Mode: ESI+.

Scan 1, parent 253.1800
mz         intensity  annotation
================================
109.101    999        C8H13+
123.081    861
137.096    790        C9H13O+
121.101    771
95.086     731        C7H11+
107.086    686        C8H11+
135.117    457        C10H15+
237.185    437
97.065     408        C6H9O+
125.096    403        C8H13O+
119.086    397        C9H11+
69.070     393        C5H9+
87.044     364
123.117    364        C9H15+
Result: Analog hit: 5-hydroxyculmorin | CC1(C)C(O)CCC2(C)C3C(O)CC2(C)C(O)C31 | [M+H-2H2O]+ | delta +34.0055 | +H2O2. That gives C15H25O3+. The formula is firmer than the structure. RT 4.5 min.

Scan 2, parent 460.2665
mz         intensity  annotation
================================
119.086    999        C9H11+
135.081    240        C9H11O+
97.065     138        C6H9O+
99.044     128        C5H7O2+
123.081    125
120.089    86
107.086    85         C8H11+
113.060    61         C6H9O2+
95.086     51         C7H11+
109.102    50         C8H13+
111.081    48         C7H11O+
121.102    48
69.034     39
55.055     38
Result: C25H35N5NaO2+ fits the precursor and fragments; [M+Na]+ of C25H35N5O2. Structure not assigned. RT 4.8 min.

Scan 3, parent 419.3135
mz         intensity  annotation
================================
419.314    999        precursor
331.297    378        C21H40NaO+
401.303    273        C24H42NaO3+
90.977     210
80.948     186
402.306    106
216.923    99
158.964    92
226.952    72
357.313    71         C23H42NaO+
332.300    67
111.006    44         C3H4NaO3+
109.101    41         C8H13+
95.086     40         C7H11+
Result: Ion C24H44NaO4+, likely [M+Na]+ of C24H44O4; structure open. Confidence 0.91. RT 6.2 min.

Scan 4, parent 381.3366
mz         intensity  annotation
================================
109.101    999        C8H13+
123.117    610        C9H15+
95.086     483        C7H11+
69.070     455        C5H9+
363.326    335        C24H43O2+
163.148    278        C12H19+
137.097    259        C9H13O+
151.148    259        C11H19+
137.133    248        C10H17+
83.086     240        C6H11+
121.101    222
97.101     218        C7H13+
81.070     183        C6H9+
191.180    174        C14H23+
Result: The ion is C24H45O3+. Confidence 0.94. RT 6.7 min.

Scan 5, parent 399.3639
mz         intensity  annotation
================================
109.065    999        C7H9O+
97.065     837        C6H9O+
399.363    756        precursor
57.070     169        C4H9+
123.081    159
129.055    155
101.060    154
71.086     147        C5H11+
83.049     118        C5H7O+
111.044    115
95.086     99         C7H11+
107.086    88         C8H11+
97.101     86         C7H13+
201.113    86
Result: Ion C28H47O+, likely [M+H]+ of C28H46O; structure open. Likely class: Steroids and steroid derivatives. Confidence 0.90. RT 7.6 min.
Ranked candidates for C28H46O [M+H]+: 30% campest-4-en-3-one, CC(C)C(C)CCC(C)C1CCC2C3CCC4=CC(=O)CCC4(C)C3CCC12C | 7% CCC(C)CCCC(C)C1CCC2C3CCC4=CC(=O)CCC4(C)C3CCC12C | 4% CCC(CCCC1CCC2C3CCC4=CC(=O)CCC4(C)C3CCC12C)C(C)C | 3% CC(C)CCCC(C)C1CCC2C3C(C)CC4=CC(=O)CCC4(C)C3CCC12C | 56% other

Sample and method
Organism or sample type: Mus musculus
Mass spectrometer: Q Exactive
This injection: material: feces; treatment: mono-colonized with Prevotella buccae
Title: Mono-Colonized GF Reporter Mice
MassIVE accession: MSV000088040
